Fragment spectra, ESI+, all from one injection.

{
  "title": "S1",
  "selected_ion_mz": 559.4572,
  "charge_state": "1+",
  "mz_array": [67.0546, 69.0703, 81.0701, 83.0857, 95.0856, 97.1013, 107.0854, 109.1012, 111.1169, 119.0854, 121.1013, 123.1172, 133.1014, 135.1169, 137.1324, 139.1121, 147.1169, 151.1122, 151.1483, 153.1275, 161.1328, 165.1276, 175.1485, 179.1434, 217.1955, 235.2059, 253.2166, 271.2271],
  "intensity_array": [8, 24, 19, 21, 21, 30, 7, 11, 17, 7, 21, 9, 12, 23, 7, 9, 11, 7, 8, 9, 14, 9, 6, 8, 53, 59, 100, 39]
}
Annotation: Tentative composition C32H63O7+. It comes off at 11.2 min.
Assigned peaks: 67.0546: C5H7+ | 69.0703: C5H9+ | 81.0701: C6H9+ | 83.0857: C6H11+ | 95.0856: C7H11+ | 97.1013: C7H13+ | 107.0854: C8H11+ | 109.1012: C8H13+ | 111.1169: C8H15+ | 119.0854: C9H11+ | 121.1013: C9H13+ | 123.1172: C9H15+ | 133.1014: C10H13+ | 135.1169: C10H15+ | 137.1324: C10H17+ | 139.1121: C9H15O+ | 147.1169: C11H15+ | 151.1122: C10H15O+ | 151.1483: C11H19+ | 153.1275: C10H17O+ | 161.1328: C12H17+ | 165.1276: C11H17O+ | 175.1485: C13H19+ | 179.1434: C12H19O+ | 217.1955: C16H25+ | 235.2059: C16H27O+ | 253.2166: C16H29O2+ | 271.2271: C16H31O3+
Chance of each structure for C32H62O7 [M+H]+: O=C(O)CCCCCCCCC(O)CCCCCCOC(=O)CCCCCCCCC(O)CCCCCCO: 0.07 | O=C(O)CCCCCCCCC(CCCCCCO)OC(=O)CCCCCCCCC(O)CCCCCCO: 0.06 | none of these: 0.87

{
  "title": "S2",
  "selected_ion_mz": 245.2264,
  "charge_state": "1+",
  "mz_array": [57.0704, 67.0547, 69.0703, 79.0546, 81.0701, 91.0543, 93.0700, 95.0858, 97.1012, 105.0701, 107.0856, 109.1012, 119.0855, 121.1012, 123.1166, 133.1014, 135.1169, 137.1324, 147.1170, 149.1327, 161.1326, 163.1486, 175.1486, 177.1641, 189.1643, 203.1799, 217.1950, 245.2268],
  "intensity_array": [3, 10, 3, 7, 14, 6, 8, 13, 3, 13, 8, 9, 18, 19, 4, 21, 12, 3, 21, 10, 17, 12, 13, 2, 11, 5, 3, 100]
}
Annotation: The ion is C18H29+. It comes off at 11.2 min.
Assigned peaks: 57.0704: C4H9+ (loss of C14H20) | 67.0547: C5H7+ (loss of C13H22) | 69.0703: C5H9+ (loss of C13H20) | 79.0546: C6H7+ (loss of C12H22) | 81.0701: C6H9+ (loss of C12H20) | 91.0543: C7H7+ (loss of C11H22) | 93.0700: C7H9+ (loss of C11H20) | 95.0858: C7H11+ (loss of C11H18) | 97.1012: C7H13+ (loss of C11H16) | 105.0701: C8H9+ (loss of C10H20) | 107.0856: C8H11+ (loss of C10H18) | 109.1012: C8H13+ (loss of C10H16) | 119.0855: C9H11+ (loss of C9H18) | 121.1012: C9H13+ (loss of C9H16) | 123.1166: C9H15+ (loss of C9H14) | 133.1014: C10H13+ (loss of C8H16) | 135.1169: C10H15+ (loss of C8H14) | 137.1324: C10H17+ (loss of C8H12) | 147.1170: C11H15+ (loss of C7H14) | 149.1327: C11H17+ (loss of C7H12) | 161.1326: C12H17+ (loss of C6H12) | 163.1486: C12H19+ (loss of C6H10) | 175.1486: C13H19+ (loss of C5H10) | 177.1641: C13H21+ (loss of C5H8) | 189.1643: C14H21+ (loss of C4H8) | 203.1799: C15H23+ (loss of C3H6) | 217.1950: C16H25+ (loss of C2H4) | 245.2268: C18H29+ (precursor)

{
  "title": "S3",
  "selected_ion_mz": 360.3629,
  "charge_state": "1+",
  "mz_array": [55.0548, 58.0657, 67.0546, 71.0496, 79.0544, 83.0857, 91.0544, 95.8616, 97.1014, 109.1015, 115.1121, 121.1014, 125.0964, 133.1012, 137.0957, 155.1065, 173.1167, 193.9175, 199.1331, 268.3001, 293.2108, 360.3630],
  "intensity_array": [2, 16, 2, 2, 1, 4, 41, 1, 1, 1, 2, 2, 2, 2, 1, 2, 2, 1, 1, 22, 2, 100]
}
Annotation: Cetalkonium, CCCCCCCCCCCCCCCC[N+](C)(C)Cc1ccccc1 or a close isomer (C25H46N, [M]+). Likely class: Benzene and substituted derivatives. It comes off at 10.9 min.
Assigned peaks: 58.0657: C3H8N+ | 67.0546: C5H7+ | 83.0857: C6H11+ | 91.0544: C7H7+ | 133.1012: C10H13+ | 268.3001: C18H38N+ (loss of C7H8) | 360.3630: C25H46N+ (precursor)
Chance of each structure for C25H46N [M]+: Cetalkonium, CCCCCCCCCCCCCCCC[N+](C)(C)Cc1ccccc1: 0.94 | none of these: 0.06

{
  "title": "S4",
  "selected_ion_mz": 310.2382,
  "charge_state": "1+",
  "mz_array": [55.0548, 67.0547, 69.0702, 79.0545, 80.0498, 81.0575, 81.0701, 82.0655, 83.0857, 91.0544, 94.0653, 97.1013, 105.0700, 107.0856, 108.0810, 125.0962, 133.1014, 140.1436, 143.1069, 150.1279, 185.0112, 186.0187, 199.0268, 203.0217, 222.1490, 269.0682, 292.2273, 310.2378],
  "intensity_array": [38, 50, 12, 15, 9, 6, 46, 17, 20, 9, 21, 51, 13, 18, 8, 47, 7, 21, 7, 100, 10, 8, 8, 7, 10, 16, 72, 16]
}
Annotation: The ion is C18H32NO3+. It comes off at 11.1 min.
Assigned peaks: 55.0548: C4H7+ | 67.0547: C5H7+ | 69.0702: C5H9+ | 79.0545: C6H7+ | 80.0498: C5H6N+ | 81.0701: C6H9+ | 82.0655: C5H8N+ | 83.0857: C6H11+ | 91.0544: C7H7+ | 94.0653: C6H8N+ | 97.1013: C7H13+ | 105.0700: C8H9+ | 107.0856: C8H11+ | 108.0810: C7H10N+ | 125.0962: C8H13O+ (loss of C10H19NO2) | 133.1014: C10H13+ (loss of C8H19NO3) | 140.1436: C9H18N+ (loss of C9H14O3) | 143.1069: C8H15O2+ (loss of C10H17NO) | 150.1279: C10H16N+ (loss of C8H16O3) | 222.1490: C13H20NO2+ (loss of C5H12O) | 292.2273: C18H30NO2+ (loss of H2O) | 310.2378: C18H32NO3+ (precursor)

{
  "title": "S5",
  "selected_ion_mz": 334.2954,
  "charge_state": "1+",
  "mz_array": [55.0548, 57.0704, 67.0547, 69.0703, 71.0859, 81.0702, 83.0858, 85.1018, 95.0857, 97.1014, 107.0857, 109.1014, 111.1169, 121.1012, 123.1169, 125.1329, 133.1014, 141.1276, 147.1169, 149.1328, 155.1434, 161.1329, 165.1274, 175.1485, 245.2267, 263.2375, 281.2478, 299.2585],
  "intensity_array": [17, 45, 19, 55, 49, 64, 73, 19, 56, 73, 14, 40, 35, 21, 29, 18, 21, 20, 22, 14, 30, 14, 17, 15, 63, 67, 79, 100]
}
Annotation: [M+NH4]+ of C18H36O4. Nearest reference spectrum 9,10-Dihydroxystearic acid, CCCCCCCCC(O)C(O)CCCCCCCC(=O)O; the fit is partial, so an isomer is as likely. Lipid shorthand: FA 18:0;O2. Branching and double-bond position are not determined by this spectrum. Class: Fatty Acyls. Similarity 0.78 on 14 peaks. It comes off at 10.8 min.
Assigned peaks: 55.0548: C4H7+ | 57.0704: C4H9+ | 67.0547: C5H7+ | 69.0703: C5H9+ | 71.0859: C5H11+ | 81.0702: C6H9+ | 83.0858: C6H11+ | 95.0857: C7H11+ | 97.1014: C7H13+ | 109.1014: C8H13+ | 245.2267: C18H29+ (loss of H11NO4) | 263.2375: C18H31O+ (loss of H9NO3) | 281.2478: C18H33O2+ (loss of 2 H2O + NH3) | 299.2585: C18H35O3+ (loss of H2O + NH3)

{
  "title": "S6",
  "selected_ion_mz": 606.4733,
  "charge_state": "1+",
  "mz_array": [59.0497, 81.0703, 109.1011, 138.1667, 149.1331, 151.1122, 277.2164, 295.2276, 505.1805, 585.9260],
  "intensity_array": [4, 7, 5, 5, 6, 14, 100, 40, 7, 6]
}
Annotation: Tentative composition C36H64NO6+. It comes off at 11.2 min.
Assigned peaks: 59.0497: C3H7O+ | 81.0703: C6H9+ | 109.1011: C8H13+ | 149.1331: C11H17+ | 151.1122: C10H15O+ | 277.2164: C18H29O2+ | 295.2276: C18H31O3+

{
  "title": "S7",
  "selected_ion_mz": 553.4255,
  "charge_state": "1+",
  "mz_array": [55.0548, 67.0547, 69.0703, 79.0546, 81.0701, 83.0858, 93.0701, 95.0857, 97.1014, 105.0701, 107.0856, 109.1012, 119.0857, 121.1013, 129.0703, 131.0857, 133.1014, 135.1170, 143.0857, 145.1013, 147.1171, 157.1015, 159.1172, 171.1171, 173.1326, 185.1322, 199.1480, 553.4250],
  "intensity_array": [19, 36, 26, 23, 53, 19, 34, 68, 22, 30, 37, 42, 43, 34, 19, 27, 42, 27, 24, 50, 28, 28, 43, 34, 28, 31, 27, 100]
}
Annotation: Tentative composition C36H57O4+. It comes off at 10.8 min.
Assigned peaks: 55.0548: C4H7+ | 67.0547: C5H7+ | 69.0703: C5H9+ | 79.0546: C6H7+ | 81.0701: C6H9+ | 83.0858: C6H11+ | 93.0701: C7H9+ | 95.0857: C7H11+ | 97.1014: C7H13+ | 105.0701: C8H9+ | 107.0856: C8H11+ | 109.1012: C8H13+ | 119.0857: C9H11+ | 121.1013: C9H13+ | 129.0703: C10H9+ | 131.0857: C10H11+ | 133.1014: C10H13+ | 135.1170: C10H15+ | 143.0857: C11H11+ | 145.1013: C11H13+ | 147.1171: C11H15+ | 157.1015: C12H13+ | 159.1172: C12H15+ | 171.1171: C13H15+ | 173.1326: C13H17+ | 185.1322: C14H17+ | 199.1480: C15H19+ | 553.4250: C36H57O4+ (precursor)

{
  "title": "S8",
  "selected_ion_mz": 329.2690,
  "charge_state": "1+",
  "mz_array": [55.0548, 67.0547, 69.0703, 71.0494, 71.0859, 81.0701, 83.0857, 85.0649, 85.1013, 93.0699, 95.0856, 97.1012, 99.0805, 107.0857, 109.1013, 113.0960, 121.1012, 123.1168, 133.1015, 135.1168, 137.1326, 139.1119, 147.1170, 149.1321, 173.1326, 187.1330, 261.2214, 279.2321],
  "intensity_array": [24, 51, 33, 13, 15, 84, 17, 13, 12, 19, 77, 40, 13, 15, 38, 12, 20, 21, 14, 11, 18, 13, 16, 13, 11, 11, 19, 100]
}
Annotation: Likely formula C19H36O4 ([M+H]+, ion C19H37O4+). It comes off at 11.0 min.
Assigned peaks: 55.0548: C4H7+ | 67.0547: C5H7+ | 69.0703: C5H9+ | 71.0494: C4H7O+ | 71.0859: C5H11+ | 81.0701: C6H9+ | 83.0857: C6H11+ | 85.0649: C5H9O+ | 85.1013: C6H13+ | 93.0699: C7H9+ | 95.0856: C7H11+ | 97.1012: C7H13+ | 99.0805: C6H11O+ | 107.0857: C8H11+ | 109.1013: C8H13+ | 113.0960: C7H13O+ | 121.1012: C9H13+ | 123.1168: C9H15+ | 133.1015: C10H13+ (loss of C9H24O4) | 135.1168: C10H15+ (loss of C9H22O4) | 137.1326: C10H17+ (loss of C9H20O4) | 139.1119: C9H15O+ (loss of C10H22O3) | 147.1170: C11H15+ (loss of C8H22O4) | 149.1321: C11H17+ (loss of C8H20O4) | 173.1326: C13H17+ (loss of C6H20O4) | 187.1330: C10H19O3+ (loss of C9H18O) | 261.2214: C18H29O+ (loss of CH8O3) | 279.2321: C18H31O2+ (loss of CH6O2)

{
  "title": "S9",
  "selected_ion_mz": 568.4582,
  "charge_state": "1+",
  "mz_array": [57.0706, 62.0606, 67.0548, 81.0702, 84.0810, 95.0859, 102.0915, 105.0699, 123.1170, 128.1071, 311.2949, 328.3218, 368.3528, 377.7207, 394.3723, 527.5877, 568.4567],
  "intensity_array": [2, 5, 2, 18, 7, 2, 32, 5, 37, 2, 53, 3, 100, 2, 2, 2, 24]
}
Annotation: Likely formula C33H61NO6 ([M+H]+, ion C33H62NO6+). Likely class: Fatty Acyls. It comes off at 11.0 min.
Assigned peaks: 62.0606: C2H8NO+ | 81.0702: C6H9+ | 84.0810: C5H10N+ | 102.0915: C5H12NO+ | 105.0699: C8H9+ | 123.1170: C9H15+ | 311.2949: C20H39O2+ | 368.3528: C23H46NO2+ | 568.4567: C33H62NO6+ (precursor)
Chance of each structure for C33H61NO6 [M+H]+: CCCCCCCCCCCCCCCCCC(=O)OCCN1C(C)(C)CC(OC(=O)CCC(=O)O)CC1(C)C (in silico): 0.22 | none of these: 0.78

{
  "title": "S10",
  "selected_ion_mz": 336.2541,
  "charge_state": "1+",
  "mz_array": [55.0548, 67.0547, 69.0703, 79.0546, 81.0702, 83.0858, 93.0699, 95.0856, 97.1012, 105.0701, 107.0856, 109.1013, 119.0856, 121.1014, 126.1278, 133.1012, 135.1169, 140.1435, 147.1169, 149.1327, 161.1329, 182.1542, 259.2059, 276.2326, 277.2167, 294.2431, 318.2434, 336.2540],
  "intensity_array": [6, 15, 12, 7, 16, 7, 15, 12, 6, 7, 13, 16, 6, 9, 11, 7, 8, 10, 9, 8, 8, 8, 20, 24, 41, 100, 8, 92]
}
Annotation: The ion is C20H34NO3+. It comes off at 11.1 min.
Assigned peaks: 55.0548: C4H7+ | 67.0547: C5H7+ | 69.0703: C5H9+ | 79.0546: C6H7+ | 81.0702: C6H9+ | 83.0858: C6H11+ | 93.0699: C7H9+ | 95.0856: C7H11+ | 97.1012: C7H13+ | 105.0701: C8H9+ | 107.0856: C8H11+ | 109.1013: C8H13+ | 119.0856: C9H11+ | 121.1014: C9H13+ | 126.1278: C8H16N+ | 133.1012: C10H13+ | 135.1169: C10H15+ | 140.1435: C9H18N+ (loss of C11H16O3) | 147.1169: C11H15+ (loss of C9H19NO3) | 149.1327: C11H17+ (loss of C9H17NO3) | 161.1329: C12H17+ (loss of C8H17NO3) | 182.1542: C11H20NO+ (loss of C9H14O2) | 259.2059: C18H27O+ (loss of C2H7NO2) | 276.2326: C18H30NO+ (loss of C2H4O2) | 277.2167: C18H29O2+ (loss of C2H5NO) | 294.2431: C18H32NO2+ (loss of C2H2O) | 318.2434: C20H32NO2+ (loss of H2O) | 336.2540: C20H34NO3+ (precursor)

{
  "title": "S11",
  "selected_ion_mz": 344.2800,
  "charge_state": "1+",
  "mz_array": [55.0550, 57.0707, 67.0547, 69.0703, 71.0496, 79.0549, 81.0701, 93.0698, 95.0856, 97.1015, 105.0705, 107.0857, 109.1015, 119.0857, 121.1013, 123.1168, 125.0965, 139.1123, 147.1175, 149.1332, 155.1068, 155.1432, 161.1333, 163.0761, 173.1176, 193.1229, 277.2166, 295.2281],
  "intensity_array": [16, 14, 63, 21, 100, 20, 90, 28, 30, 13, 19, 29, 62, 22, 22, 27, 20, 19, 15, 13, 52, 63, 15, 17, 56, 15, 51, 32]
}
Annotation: The ion is C19H38NO4+. Likely class: Fatty Acyls. It comes off at 11.2 min.
Assigned peaks: 55.0550: C4H7+ | 57.0707: C4H9+ | 67.0547: C5H7+ | 69.0703: C5H9+ | 71.0496: C4H7O+ | 79.0549: C6H7+ | 81.0701: C6H9+ | 93.0698: C7H9+ | 95.0856: C7H11+ | 97.1015: C7H13+ | 105.0705: C8H9+ | 107.0857: C8H11+ | 109.1015: C8H13+ | 119.0857: C9H11+ | 121.1013: C9H13+ | 123.1168: C9H15+ | 125.0965: C8H13O+ | 139.1123: C9H15O+ | 147.1175: C11H15+ (loss of C8H23NO4) | 149.1332: C11H17+ (loss of C8H21NO4) | 155.1068: C9H15O2+ (loss of C10H23NO2) | 155.1432: C10H19O+ (loss of C9H19NO3) | 161.1333: C12H17+ (loss of C7H21NO4) | 163.0761: C10H11O2+ (loss of C9H27NO2) | 173.1176: C9H17O3+ (loss of C10H21NO) | 277.2166: C18H29O2+ (loss of CH9NO2) | 295.2281: C18H31O3+ (loss of CH7NO)

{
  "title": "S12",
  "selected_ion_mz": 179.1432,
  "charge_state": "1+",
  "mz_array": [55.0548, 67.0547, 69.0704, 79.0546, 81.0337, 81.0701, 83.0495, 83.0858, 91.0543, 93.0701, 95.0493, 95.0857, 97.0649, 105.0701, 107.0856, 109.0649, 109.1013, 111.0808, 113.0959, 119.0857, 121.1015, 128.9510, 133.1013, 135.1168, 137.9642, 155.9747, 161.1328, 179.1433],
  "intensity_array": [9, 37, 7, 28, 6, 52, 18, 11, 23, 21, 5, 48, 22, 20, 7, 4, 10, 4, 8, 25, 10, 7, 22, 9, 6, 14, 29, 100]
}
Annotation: The ion is C12H19O+. It comes off at 11.2 min.
Assigned peaks: 55.0548: C4H7+ (loss of C8H12O) | 67.0547: C5H7+ (loss of C7H12O) | 69.0704: C5H9+ (loss of C7H10O) | 79.0546: C6H7+ (loss of C6H12O) | 81.0337: C5H5O+ (loss of C7H14) | 81.0701: C6H9+ (loss of C6H10O) | 83.0495: C5H7O+ (loss of C7H12) | 83.0858: C6H11+ (loss of C6H8O) | 91.0543: C7H7+ (loss of C5H12O) | 93.0701: C7H9+ (loss of C5H10O) | 95.0493: C6H7O+ (loss of C6H12) | 95.0857: C7H11+ (loss of C5H8O) | 97.0649: C6H9O+ (loss of C6H10) | 105.0701: C8H9+ (loss of C4H10O) | 107.0856: C8H11+ (loss of C4H8O) | 109.0649: C7H9O+ (loss of C5H10) | 109.1013: C8H13+ (loss of C4H6O) | 111.0808: C7H11O+ (loss of C5H8) | 113.0959: C7H13O+ (loss of C5H6) | 119.0857: C9H11+ (loss of C3H8O) | 121.1015: C9H13+ (loss of C3H6O) | 133.1013: C10H13+ (loss of C2H6O) | 135.1168: C10H15+ (loss of C2H4O) | 161.1328: C12H17+ (loss of H2O) | 179.1433: C12H19O+ (precursor)

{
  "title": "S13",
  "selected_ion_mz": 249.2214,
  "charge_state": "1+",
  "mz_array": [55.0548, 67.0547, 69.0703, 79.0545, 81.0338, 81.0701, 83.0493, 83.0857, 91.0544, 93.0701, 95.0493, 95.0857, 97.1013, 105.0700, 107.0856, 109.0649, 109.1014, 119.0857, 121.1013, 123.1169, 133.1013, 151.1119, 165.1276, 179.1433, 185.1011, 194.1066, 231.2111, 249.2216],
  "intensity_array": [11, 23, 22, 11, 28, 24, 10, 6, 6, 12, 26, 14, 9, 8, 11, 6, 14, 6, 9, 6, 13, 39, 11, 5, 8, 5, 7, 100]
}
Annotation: The ion is C17H29O+. It comes off at 11.2 min.
Assigned peaks: 55.0548: C4H7+ (loss of C13H22O) | 67.0547: C5H7+ (loss of C12H22O) | 69.0703: C5H9+ (loss of C12H20O) | 79.0545: C6H7+ (loss of C11H22O) | 81.0338: C5H5O+ (loss of C12H24) | 81.0701: C6H9+ (loss of C11H20O) | 83.0493: C5H7O+ (loss of C12H22) | 83.0857: C6H11+ (loss of C11H18O) | 91.0544: C7H7+ (loss of C10H22O) | 93.0701: C7H9+ (loss of C10H20O) | 95.0493: C6H7O+ (loss of C11H22) | 95.0857: C7H11+ (loss of C10H18O) | 97.1013: C7H13+ (loss of C10H16O) | 105.0700: C8H9+ (loss of C9H20O) | 107.0856: C8H11+ (loss of C9H18O) | 109.0649: C7H9O+ (loss of C10H20) | 109.1014: C8H13+ (loss of C9H16O) | 119.0857: C9H11+ (loss of C8H18O) | 121.1013: C9H13+ (loss of C8H16O) | 123.1169: C9H15+ (loss of C8H14O) | 133.1013: C10H13+ (loss of C7H16O) | 151.1119: C10H15O+ (loss of C7H14) | 165.1276: C11H17O+ (loss of C6H12) | 179.1433: C12H19O+ (loss of C5H10) | 231.2111: C17H27+ (loss of H2O) | 249.2216: C17H29O+ (precursor)

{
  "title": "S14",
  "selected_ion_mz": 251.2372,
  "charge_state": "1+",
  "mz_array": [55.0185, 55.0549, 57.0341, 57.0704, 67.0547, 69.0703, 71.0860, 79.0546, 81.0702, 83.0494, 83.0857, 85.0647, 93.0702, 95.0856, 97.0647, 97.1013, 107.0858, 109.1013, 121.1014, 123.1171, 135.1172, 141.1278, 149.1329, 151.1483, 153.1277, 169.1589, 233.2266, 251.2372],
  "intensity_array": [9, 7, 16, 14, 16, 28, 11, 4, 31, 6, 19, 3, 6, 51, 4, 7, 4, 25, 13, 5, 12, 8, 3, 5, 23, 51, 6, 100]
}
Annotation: The ion is C17H31O+. Likely class: Organooxygen compounds. It comes off at 11.4 min.
Assigned peaks: 55.0185: C3H3O+ (loss of C14H28) | 55.0549: C4H7+ (loss of C13H24O) | 57.0341: C3H5O+ (loss of C14H26) | 57.0704: C4H9+ (loss of C13H22O) | 67.0547: C5H7+ (loss of C12H24O) | 69.0703: C5H9+ (loss of C12H22O) | 71.0860: C5H11+ (loss of C12H20O) | 79.0546: C6H7+ (loss of C11H24O) | 81.0702: C6H9+ (loss of C11H22O) | 83.0494: C5H7O+ (loss of C12H24) | 83.0857: C6H11+ (loss of C11H20O) | 85.0647: C5H9O+ (loss of C12H22) | 93.0702: C7H9+ (loss of C10H22O) | 95.0856: C7H11+ (loss of C10H20O) | 97.0647: C6H9O+ (loss of C11H22) | 97.1013: C7H13+ (loss of C10H18O) | 107.0858: C8H11+ (loss of C9H20O) | 109.1013: C8H13+ (loss of C9H18O) | 121.1014: C9H13+ (loss of C8H18O) | 123.1171: C9H15+ (loss of C8H16O) | 135.1172: C10H15+ (loss of C7H16O) | 141.1278: C9H17O+ (loss of C8H14) | 149.1329: C11H17+ (loss of C6H14O) | 151.1483: C11H19+ (loss of C6H12O) | 153.1277: C10H17O+ (loss of C7H14) | 169.1589: C11H21O+ (loss of C6H10) | 233.2266: C17H29+ (loss of H2O) | 251.2372: C17H31O+ (precursor)

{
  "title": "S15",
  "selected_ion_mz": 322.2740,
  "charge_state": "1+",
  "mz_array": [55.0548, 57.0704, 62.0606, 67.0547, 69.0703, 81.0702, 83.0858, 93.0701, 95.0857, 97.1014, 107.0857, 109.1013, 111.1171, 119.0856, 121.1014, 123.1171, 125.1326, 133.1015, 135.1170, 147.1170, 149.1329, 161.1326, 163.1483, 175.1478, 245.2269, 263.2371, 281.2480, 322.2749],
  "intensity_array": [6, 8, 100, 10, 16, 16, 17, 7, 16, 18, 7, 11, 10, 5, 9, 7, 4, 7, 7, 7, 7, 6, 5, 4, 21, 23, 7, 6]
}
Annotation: Fragments are those of a N-acylethanolamine. Mass fits NAE 18:3, C20H35NO2, as [M+H]+. It comes off at 11.2 min.
Assigned peaks: 55.0548: C4H7+ | 57.0704: C4H9+ | 62.0606: C2H8NO+ | 67.0547: C5H7+ | 69.0703: C5H9+ | 81.0702: C6H9+ | 83.0858: C6H11+ | 93.0701: C7H9+ | 95.0857: C7H11+ | 97.1014: C7H13+ | 107.0857: C8H11+ | 109.1013: C8H13+ | 111.1171: C8H15+ | 119.0856: C9H11+ | 121.1014: C9H13+ | 123.1171: C9H15+ (loss of C11H21NO2) | 125.1326: C9H17+ (loss of C11H19NO2) | 133.1015: C10H13+ (loss of C10H23NO2) | 135.1170: C10H15+ (loss of C10H21NO2) | 147.1170: C11H15+ (loss of C9H21NO2) | 149.1329: C11H17+ (loss of C9H19NO2) | 161.1326: C12H17+ (loss of C8H19NO2) | 163.1483: C12H19+ (loss of C8H17NO2) | 175.1478: C13H19+ (loss of C7H17NO2) | 245.2269: C18H29+ (loss of C2H7NO2) | 263.2371: C18H31O+ (loss of C2H5NO) | 281.2480: C18H33O2+ (loss of C2H3N) | 322.2749: C20H36NO2+ (precursor)

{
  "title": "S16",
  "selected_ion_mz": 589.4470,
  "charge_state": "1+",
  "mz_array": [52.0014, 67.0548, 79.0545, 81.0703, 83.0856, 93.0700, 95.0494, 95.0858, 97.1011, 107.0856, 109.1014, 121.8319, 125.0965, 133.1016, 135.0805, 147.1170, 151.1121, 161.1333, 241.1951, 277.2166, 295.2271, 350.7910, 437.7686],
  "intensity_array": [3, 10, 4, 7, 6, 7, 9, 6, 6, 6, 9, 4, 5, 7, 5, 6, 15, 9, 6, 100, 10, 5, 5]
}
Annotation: The ion is C36H61O6+. It comes off at 11.2 min.
Assigned peaks: 67.0548: C5H7+ | 81.0703: C6H9+ | 83.0856: C6H11+ | 93.0700: C7H9+ | 95.0494: C6H7O+ | 95.0858: C7H11+ | 97.1011: C7H13+ | 107.0856: C8H11+ | 109.1014: C8H13+ | 125.0965: C8H13O+ | 133.1016: C10H13+ | 135.0805: C9H11O+ | 147.1170: C11H15+ | 151.1121: C10H15O+ | 161.1333: C12H17+ | 241.1951: C18H25+ | 277.2166: C18H29O2+ | 295.2271: C18H31O3+

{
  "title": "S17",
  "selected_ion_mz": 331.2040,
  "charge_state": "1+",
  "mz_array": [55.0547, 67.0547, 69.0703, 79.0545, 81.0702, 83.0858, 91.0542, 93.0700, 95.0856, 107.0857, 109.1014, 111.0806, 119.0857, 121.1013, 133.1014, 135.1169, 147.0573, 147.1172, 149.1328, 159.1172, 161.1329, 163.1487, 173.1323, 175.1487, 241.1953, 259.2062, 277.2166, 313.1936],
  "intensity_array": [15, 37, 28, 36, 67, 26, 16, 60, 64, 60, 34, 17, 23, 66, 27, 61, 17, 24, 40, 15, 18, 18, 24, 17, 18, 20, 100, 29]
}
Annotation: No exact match. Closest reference: FA 18:2;O ([M+H]+ 297.2424), shifted by +33.9610 (+Cl -H). Ion C18H32ClO3+, neutral C18H31ClO3. Treat the relationship as a lead only. It comes off at 11.0 min.
Assigned peaks: 55.0547: C4H7+ | 67.0547: C5H7+ | 69.0703: C5H9+ | 79.0545: C6H7+ | 81.0702: C6H9+ | 83.0858: C6H11+ | 91.0542: C7H7+ | 93.0700: C7H9+ | 95.0856: C7H11+ | 107.0857: C8H11+ | 109.1014: C8H13+ | 111.0806: C7H11O+ | 119.0857: C9H11+ | 121.1013: C9H13+ | 133.1014: C10H13+ (loss of C8H19ClO3) | 135.1169: C10H15+ (loss of C8H17ClO3) | 147.1172: C11H15+ (loss of C7H17ClO3) | 149.1328: C11H17+ (loss of C7H15ClO3) | 159.1172: C12H15+ (loss of C6H17ClO3) | 161.1329: C12H17+ (loss of C6H15ClO3) | 163.1487: C12H19+ (loss of C6H13ClO3) | 173.1323: C13H17+ (loss of C5H15ClO3) | 313.1936: C18H30ClO2+ (loss of H2O)

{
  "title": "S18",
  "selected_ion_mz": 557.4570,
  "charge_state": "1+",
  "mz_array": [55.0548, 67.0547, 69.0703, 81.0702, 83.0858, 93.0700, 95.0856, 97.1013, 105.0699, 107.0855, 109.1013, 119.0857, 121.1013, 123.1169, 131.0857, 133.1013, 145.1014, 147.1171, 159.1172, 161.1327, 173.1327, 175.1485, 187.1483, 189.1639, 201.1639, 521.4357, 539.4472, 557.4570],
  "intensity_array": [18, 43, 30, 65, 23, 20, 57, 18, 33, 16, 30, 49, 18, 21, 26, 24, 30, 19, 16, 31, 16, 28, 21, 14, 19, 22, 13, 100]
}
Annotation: The ion is C36H61O4+. Likely class: Fatty Acyls. It comes off at 11.1 min.
Assigned peaks: 55.0548: C4H7+ | 67.0547: C5H7+ | 69.0703: C5H9+ | 81.0702: C6H9+ | 83.0858: C6H11+ | 93.0700: C7H9+ | 95.0856: C7H11+ | 97.1013: C7H13+ | 105.0699: C8H9+ | 107.0855: C8H11+ | 109.1013: C8H13+ | 119.0857: C9H11+ | 121.1013: C9H13+ | 123.1169: C9H15+ | 131.0857: C10H11+ | 133.1013: C10H13+ | 145.1014: C11H13+ | 147.1171: C11H15+ | 159.1172: C12H15+ | 161.1327: C12H17+ | 173.1327: C13H17+ | 175.1485: C13H19+ | 187.1483: C14H19+ | 189.1639: C14H21+ | 201.1639: C15H21+ | 521.4357: C36H57O2+ (loss of 2 H2O) | 539.4472: C36H59O3+ (loss of H2O) | 557.4570: C36H61O4+ (precursor)

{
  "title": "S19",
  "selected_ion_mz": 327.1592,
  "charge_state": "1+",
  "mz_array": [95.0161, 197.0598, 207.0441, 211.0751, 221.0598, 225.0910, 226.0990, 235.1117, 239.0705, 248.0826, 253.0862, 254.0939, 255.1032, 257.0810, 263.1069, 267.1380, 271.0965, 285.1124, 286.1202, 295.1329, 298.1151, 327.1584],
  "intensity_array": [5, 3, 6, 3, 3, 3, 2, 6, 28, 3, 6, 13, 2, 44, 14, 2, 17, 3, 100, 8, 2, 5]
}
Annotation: The ion is C20H23O4+. It comes off at 10.9 min.
Assigned peaks: 235.1117: C17H15O+ (loss of C3H8O3) | 239.0705: C15H11O3+ (loss of C5H12O) | 253.0862: C16H13O3+ (loss of C4H10O) | 254.0939: C16H14O3+• | 257.0810: C15H13O4+ (loss of C5H10) | 263.1069: C18H15O2+ (loss of C2H8O2) | 271.0965: C16H15O4+ (loss of C4H8) | 286.1202: C17H18O4+• | 295.1329: C19H19O3+ (loss of CH4O) | 327.1584: C20H23O4+ (precursor)

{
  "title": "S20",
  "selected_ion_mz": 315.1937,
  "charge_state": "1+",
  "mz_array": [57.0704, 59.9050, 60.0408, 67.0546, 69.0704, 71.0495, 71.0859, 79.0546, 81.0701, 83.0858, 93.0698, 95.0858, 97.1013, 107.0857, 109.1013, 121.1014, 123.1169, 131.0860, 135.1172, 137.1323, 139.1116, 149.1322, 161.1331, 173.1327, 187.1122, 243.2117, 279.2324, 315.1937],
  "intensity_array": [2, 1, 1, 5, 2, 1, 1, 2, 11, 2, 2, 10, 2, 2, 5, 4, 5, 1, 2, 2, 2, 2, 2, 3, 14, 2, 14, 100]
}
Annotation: The ion is C18H28NaO3+. Another ion of the same compound would help confirm this. It comes off at 10.9 min.
Assigned peaks: 57.0704: C4H9+ | 67.0546: C5H7+ | 69.0704: C5H9+ | 71.0495: C4H7O+ | 71.0859: C5H11+ | 79.0546: C6H7+ | 81.0701: C6H9+ | 83.0858: C6H11+ | 93.0698: C7H9+ | 95.0858: C7H11+ | 97.1013: C7H13+ | 107.0857: C8H11+ | 109.1013: C8H13+ | 121.1014: C9H13+ (loss of C9H15NaO3) | 123.1169: C9H15+ (loss of C9H13NaO3) | 131.0860: C10H11+ (loss of C8H17NaO3) | 135.1172: C10H15+ (loss of C8H13NaO3) | 137.1323: C10H17+ (loss of C8H11NaO3) | 139.1116: C9H15O+ (loss of C9H13NaO2) | 149.1322: C11H17+ (loss of C7H11NaO3) | 161.1331: C12H17+ (loss of C6H11NaO3) | 173.1327: C13H17+ (loss of C5H11NaO3) | 187.1122: C13H15O+ (loss of C5H13NaO2) | 315.1937: C18H28NaO3+ (precursor)

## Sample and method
Mass spectrometer: Q Exactive
Extract: methanol-water 1:1
Material: Pickles
Method: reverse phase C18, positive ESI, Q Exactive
Data set: Burger ingredients common human diet
